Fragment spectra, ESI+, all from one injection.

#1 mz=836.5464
s (> 50 %): 184.074
m (15–50 %): 651.537,652.544 [C39H75NO4P+],834.600,836.548 [precursor]
w (≤ 15 %): 86.096,93.070,95.086,124.999,146.983,171.116,185.078,208.002,239.239,341.303,342.329,354.311,385.275,577.525 [C40H67NO+•],578.527,651.420,653.543,653.592,654.569,654.620,655.560,656.495,656.572,775.521,776.592,777.592,832.659,833.532,833.593,833.666,834.446
Assignment: PS 40:6, C46H78NO10P, [M+H]+; phosphatidylserine by its class-specific fragments. Elutes at 670 s.

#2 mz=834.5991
s (> 50 %): 184.074 [C5H15NO4P+],651.537
m (15–50 %): 652.541,834.599 [precursor]
w (≤ 15 %): 86.095,107.090,124.998,146.979,151.109,167.143,185.080,208.002,341.302,385.276,398.269,577.525 [C40H67NO+•],578.533,649.504,650.536,652.595,653.473,653.552,653.595,654.546,655.568,668.651,669.654,773.487,776.512,776.594 [C46H83NO6P+],777.467,777.616,831.144,831.466,832.584,832.673
Assignment: [M+H]+ of PC 40:6, C48H84NO8P. (p = 0.91). Elutes at 678 s.

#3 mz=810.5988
s (> 50 %): 184.074 [C5H15NO4P+]
w (≤ 15 %): 86.097,125.000,146.982,185.076,264.269,627.543,628.539,750.576,751.523,792.673,793.668,806.569,807.564,807.651,808.587,810.606 [precursor]
Assignment: Likely formula C46H84NO8P ([M+H]+, ion C46H85NO8P+). Class: Glycerophospholipids. (p = 0.97). Elutes at 683 s.

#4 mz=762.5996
s (> 50 %): 184.074 [C5H15NO4P+]
m (15–50 %): 760.588,762.602 [precursor]
w (≤ 15 %): 125.001,185.078,478.331,758.564,759.569,759.634
Assignment: Level 3: PC 34:0 | C42H84NO8P | [M+H]+. Sum composition; the individual chains are not resolved. Elutes at 686 s.

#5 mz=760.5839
s (> 50 %): 184.073 [C5H15NO4P+]
m (15–50 %): 760.584 [precursor]
w (≤ 15 %): 86.096,124.999,146.982,185.077,552.504,573.486,574.494,697.477,698.482,756.550,757.553,758.562
Assignment: Likely formula C42H82NO8P ([M+H]+, ion C42H83NO8P+). Class: Glycerophospholipids. (p = 0.94). Elutes at 691 s.

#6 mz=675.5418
s (> 50 %): 184.073 [C5H15NO4P+]
m (15–50 %): 675.540 [precursor]
w (≤ 15 %): 86.101,117.960,125.001,185.076,186.076,280.282,372.128,439.190,666.418
Assignment: SM 32:1;O2, C37H75N2O6P, [M+H]+; sphingomyelin by its class-specific fragments. Sum composition; the individual chains are not resolved. Elutes at 705 s.

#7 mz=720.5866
s (> 50 %): 184.074 [C5H15NO4P+]
m (15–50 %): 720.592 [precursor]
w (≤ 15 %): 118.086,124.999,185.078,300.020,375.202,482.367,551.539,579.529,580.528,583.542,717.534,718.550,718.798
Assignment: [M+H]+ of PC O-32:0, C40H82NO7P (rule-based lipid annotation). Sum composition; the individual chains are not resolved. Elutes at 707 s.

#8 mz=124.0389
s (> 50 %): 124.039 [precursor]
w (≤ 15 %): 78.033 [C5H4N+],80.050 [C5H6N+],121.964
Assignment: Likely formula C6H5NO2 ([M+H]+, ion C6H6NO2+). (p = 0.96). Elutes at 709 s.
Structure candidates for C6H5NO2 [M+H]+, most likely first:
nicotinic acid, O=C(O)c1cccnc1: 48%
Picolinic acid, O=C(O)c1ccccn1: 14%
Isonicotinic acid, O=C(O)c1ccncc1: 10%
other: 28%

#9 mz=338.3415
s (> 50 %): 338.341 [precursor]
w (≤ 15 %): 83.085 [C6H11+],85.104,95.086 [C7H11+],97.065 [C6H9O+],97.100 [C7H13+],100.074,109.100 [C8H13+],111.081 [C7H11O+],111.117 [C8H15+],113.096 [C7H13O+],114.091 [C6H12NO+],121.102 [C9H13+],125.095 [C8H13O+],128.104,135.117 [C10H15+],137.131,139.113 [C9H15O+],149.131 [C11H17+],156.137,163.147 [C12H19+],167.149,170.152,184.169 [C11H22NO+],195.172,198.184,212.202 [C13H26NO+],226.216 [C14H28NO+],254.250,268.267,282.279 [C18H36NO+],283.282,303.302,304.307,321.314 [C22H41O+],322.319
Assignment: Likely formula C22H43NO ([M+H]+, ion C22H44NO+). Class: Fatty Acyls. (p = 0.96). Elutes at 715 s.

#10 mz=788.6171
s (> 50 %): 184.073 [C5H15NO4P+]
m (15–50 %): 788.618 [precursor]
w (≤ 15 %): 86.097,125.000,185.077,605.550,784.573,785.587,786.598
Assignment: phosphatidylcholine; PC 36:1; C44H86NO8P; [M+H]+. Elutes at 715 s.

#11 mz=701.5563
s (> 50 %): 184.073 [C5H15NO4P+]
m (15–50 %): 701.556 [precursor]
w (≤ 15 %): 86.096,125.000 [C2H6O4P+],185.076,313.276,339.289,360.323,561.554
Assignment: [M+H]+ of SM 34:2;O2, C39H77N2O6P (rule-based lipid annotation). Elutes at 716 s.

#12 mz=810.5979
s (> 50 %): 184.073 [C5H15NO4P+]
m (15–50 %): 810.599 [precursor]
w (≤ 15 %): 86.096,125.000,146.981,185.077,186.079,605.545,625.516,627.531,628.537,750.574,751.528,752.528,808.581
Assignment: Likely formula C46H84NO8P ([M+H]+, ion C46H85NO8P+). Class: Glycerophospholipids. (p = 0.96). Elutes at 728 s.

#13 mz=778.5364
s (> 50 %): 184.074 [C5H15NO4P+]
m (15–50 %): 146.982,599.501 [C39H67O4+],723.496 [C41H72O8P+],778.539 [precursor]
w (≤ 15 %): 86.096 [C5H12N+],104.106,123.114,124.999,164.992,185.076,239.236,339.298,387.287,391.326,504.335,526.311,577.522,578.537,600.501 [C38H66NO4+],601.513,603.544,641.490,642.517,724.505 [C44H71NO5P+],758.566,774.601,774.652,775.562,775.602,776.594
Assignment: Likely formula C44H76NO8P ([M+H]+, ion C44H77NO8P+). Class: Glycerophospholipids. (p = 0.92). Elutes at 738 s.

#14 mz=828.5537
s (> 50 %): 184.073 [C5H15NO4P+]
m (15–50 %): 828.552 [precursor]
w (≤ 15 %): 86.096 [C5H12N+],125.000 [C2H6O4P+],165.107,185.073,186.074,262.216,264.269,278.281,288.156,389.308,390.298,443.246,458.446,504.353,542.328,545.368,551.517,605.567,606.484,647.492,649.518,650.529,757.576,806.687,808.507,808.594,824.548,824.585,824.629,825.563,825.608,826.470,826.562,826.614
Assignment: phosphatidylcholine; PC 40:9; C48H78NO8P; [M+H]+. Only the total of carbons and double bonds is known. Elutes at 738 s.

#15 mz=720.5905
s (> 50 %): 184.074 [C5H15NO4P+]
m (15–50 %): 720.593 [precursor]
w (≤ 15 %): 125.001 [C2H6O4P+],144.052,148.096,149.898,152.812,164.015,182.035,183.031,185.074,186.071,293.237,319.803,330.018,439.211,478.332,495.262,504.347,575.507,577.515,578.537,579.531,580.532,607.394,608.487,663.446,664.465,677.480,685.440,717.459,717.541,717.803,718.432,718.564,718.788
Assignment: Lipid: PC O-32:0 (C40H82NO7P, [M+H]+). Sum composition; the individual chains are not resolved. Elutes at 739 s.

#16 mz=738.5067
s (> 50 %): 184.073 [C5H15NO4P+],597.489 [C39H65O4+]
m (15–50 %): 311.259 [C19H35O3+],598.491,738.506 [precursor]
w (≤ 15 %): 79.052,83.083,95.088,121.100 [C9H13+],125.000,131.086,133.101 [C10H13+],135.082,135.115,149.131,161.132,166.064,185.077,186.079,203.180 [C15H23+],237.219,238.224,269.219,280.263 [C18H34NO+],312.265,330.283,361.275,365.274,487.814,551.506,558.499,599.504 [C39H67O4+],734.578,735.571,736.502,736.573
Assignment: The ion is C41H73NO8P+. (p = 1.00). Elutes at 755 s.

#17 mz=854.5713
s (> 50 %): 184.074 [C5H15NO4P+]
m (15–50 %): 854.571 [precursor]
w (≤ 15 %): 125.000,185.078
Assignment: [M+H]+ of PC 42:10, C50H80NO8P. (p = 0.96). Elutes at 756 s.

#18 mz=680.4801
s (> 50 %): 184.073 [C5H15NO4P+],678.508
m (15–50 %): 439.204 [C26H32O4P+],495.265 [C30H40O4P+],551.329 [C34H48O4P+],663.455 [C42H64O4P+],664.453 [C41H63NO4P+]
w (≤ 15 %): 104.103,125.000 [C2H6O4P+],126.005,166.062,175.147,184.034,185.073,186.074,272.204,327.083,363.174,369.338,383.135,384.143,440.203,496.263 [C29H39NO4P+],536.450,537.518,552.336,607.388 [C38H56O4P+],608.387 [C37H55NO4P+],663.679,664.500,665.442,676.566,677.400,677.494,677.536,677.790
Assignment: The ion is C42H67NO4P+. (p = 0.91). Elutes at 758 s.

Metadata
Species: Mus musculus
Instrument: maXis
Run details: health: autism spectrum disorder model
Data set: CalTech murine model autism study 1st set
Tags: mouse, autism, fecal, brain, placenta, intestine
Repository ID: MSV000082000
